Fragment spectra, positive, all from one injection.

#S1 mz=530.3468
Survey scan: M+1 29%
57.070|21% C4H9+; 69.034|10% C4H5O+; 69.070|11% C5H9+; 79.054|9% C6H7+; 81.070|13% C6H9+; 85.029|9% C4H5O2+
85.065|15% C5H9O+; 91.054|43% C7H7+; 105.070|9% C8H9+; 111.081|15% C7H11O+; 127.075|19% C7H11O2+; 133.101|100% C10H13+
149.096|40% C10H13O+; 171.101|19% C9H15O3+
What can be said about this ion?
Composition C31H48NO6+; not identified further. Class: Benzene and substituted derivatives. Elutes at 0.7 min. Energy setting: 50.

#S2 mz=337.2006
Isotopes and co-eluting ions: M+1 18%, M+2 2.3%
55.054|76% C4H7+; 57.034|39% C3H5O+; 57.070|67% C4H9+; 67.054|49% C5H7+; 69.034|35% C4H5O+; 69.070|36% C5H9+
79.054|83% C6H7+; 81.070|86% C6H9+; 85.065|22% C5H9O+; 91.054|28% C7H7+; 111.081|45% C7H11O+; 127.075|31% C7H11O2+
133.101|28% C10H13+; 149.096|100% C10H13O+
Best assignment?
Tentative composition C19H29O5+. Elutes at 0.7 min. Energy setting: 50.

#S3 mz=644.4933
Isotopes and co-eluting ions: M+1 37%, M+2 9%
71.085|26% C5H11+; 73.028|9% C3H5O2+; 85.101|16% C6H13+; 87.044|14% C4H7O2+; 89.060|100% C4H9O2+; 100.026|11%
124.937|9%; 133.086|35% C6H13O3+; 177.113|8% C8H17O4+; 271.202|8%
What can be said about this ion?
Ion C32H70NO11+, likely [M+NH4]+ of C32H66O11; structure open. Class: Organooxygen compounds. Elutes at 0.7 min. Energy setting: 50.
Possible structures for C32H66O11 [M+NH4]+ (probability): CCCCCCCCCCCCOCCOCCOCCOCCOCCOCCOCCOCCOCCOCCO (53%); something else (47%)

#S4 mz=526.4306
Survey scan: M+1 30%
57.070|40% C4H9+; 61.888|8%; 71.085|17% C5H11+; 85.101|14% C6H13+; 89.060|100%; 107.088|10%
133.086|23%; 173.936|8%; 227.200|12% C14H27O2+; 380.460|8%; 408.240|9%; 454.850|10%
522.903|8%
Best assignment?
Ion C27H60NO8+, likely [M+NH4]+ of C27H56O8; structure open. Class: Organooxygen compounds. Elutes at 0.7 min. Energy setting: 50.
Possible structures for C27H56O8 [M+NH4]+ (probability): CCCCCCCCCCCCCOCCOCCOCCOCCOCCOCCOCCO (45%); CC(C)CCCCCCCCCCOCCOCCOCCOCCOCCOCCOCCO (8%); CCCCCCCCCCCOCCOCCOCCOCCOCCOCCOCCOCC (in silico) (4%); CCCCCCCCCCCCOCC(C)OCCOCCOCCOCCOCCOCCO (3%); something else (40%)

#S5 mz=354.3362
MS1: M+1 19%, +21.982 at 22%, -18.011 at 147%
55.054|70% C4H7+; 57.070|63% C4H9+; 67.054|38% C5H7+; 69.070|100% C5H9+; 71.086|43% C5H11+; 81.070|55% C6H9+
83.085|57% C6H11+; 95.086|42% C7H11+; 97.101|41% C7H13+; 109.101|20% C8H13+; 191.084|18%; 201.117|21%
310.749|20%
Identity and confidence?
Composition C22H44NO2+; not identified further. Elutes at 0.7 min. Energy setting: 50.

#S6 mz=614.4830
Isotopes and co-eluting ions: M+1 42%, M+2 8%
71.085|31% C5H11+; 89.060|100% C4H9O2+; 124.955|19%; 133.086|40% C6H13O3+; 382.321|21%
Best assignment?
Ion C31H68NO10+, likely [M+NH4]+ of C31H64O10; structure open. Class: Organooxygen compounds. Elutes at 0.8 min. Energy setting: 50.
Possible structures for C31H64O10 [M+NH4]+ (probability): CCCCCCCCCCCCCOCCOCCOCCOCCOCCOCCOCCOCCOCCO (47%); CCCCCCCCOCCOCCOCCOCCOCCOCCOCCOCCOCCOCCCCC (12%); something else (41%)

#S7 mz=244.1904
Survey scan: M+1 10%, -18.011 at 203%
69.070|7% C5H9+; 70.065|19% C4H8N+; 79.054|6% C6H7+; 86.096|100% C5H12N+; 91.054|15% C7H7+; 93.070|5% C7H9+
95.086|8% C7H11+; 120.081|11% C8H10N+; 133.100|7% C10H13+; 143.086|7%; 163.920|6%; 181.098|6%
What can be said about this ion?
Ion C13H26NO3+, likely [M+H]+ of C13H25NO3; structure open. Class: Carboxylic acids and derivatives. Elutes at 0.8 min. Energy setting: 50.

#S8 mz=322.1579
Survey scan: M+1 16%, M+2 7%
57.070|9% C4H9+; 67.054|5% C5H7+; 69.070|6% C5H9+; 135.056|9% C7H7N2O+; 135.091|7% C8H11N2+; 136.076|6% C8H10NO+
162.067|18% C8H8N3O+; 190.134|9% C11H16N3+; 218.129|100% C12H16N3O+; 245.115|7%; 246.125|11%; 246.158|10%
274.155|52% C15H20N3O2+ (loss of CH4S); 322.159|15% C16H24N3O2S+ (precursor)
Which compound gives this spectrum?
Ion C16H24N3O2S+; neutral C16H23N3O2S, RDBE 7; structure open. Elutes at 0.8 min. Energy setting: 50.

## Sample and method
Organism or sample type: Escherichia coli
Acquired on: Thermo Orbitrap Exploris 240
Strain: clinical isolate
Material: culture supernatant
Time: 4 h
Dose: 4x MIC
Title: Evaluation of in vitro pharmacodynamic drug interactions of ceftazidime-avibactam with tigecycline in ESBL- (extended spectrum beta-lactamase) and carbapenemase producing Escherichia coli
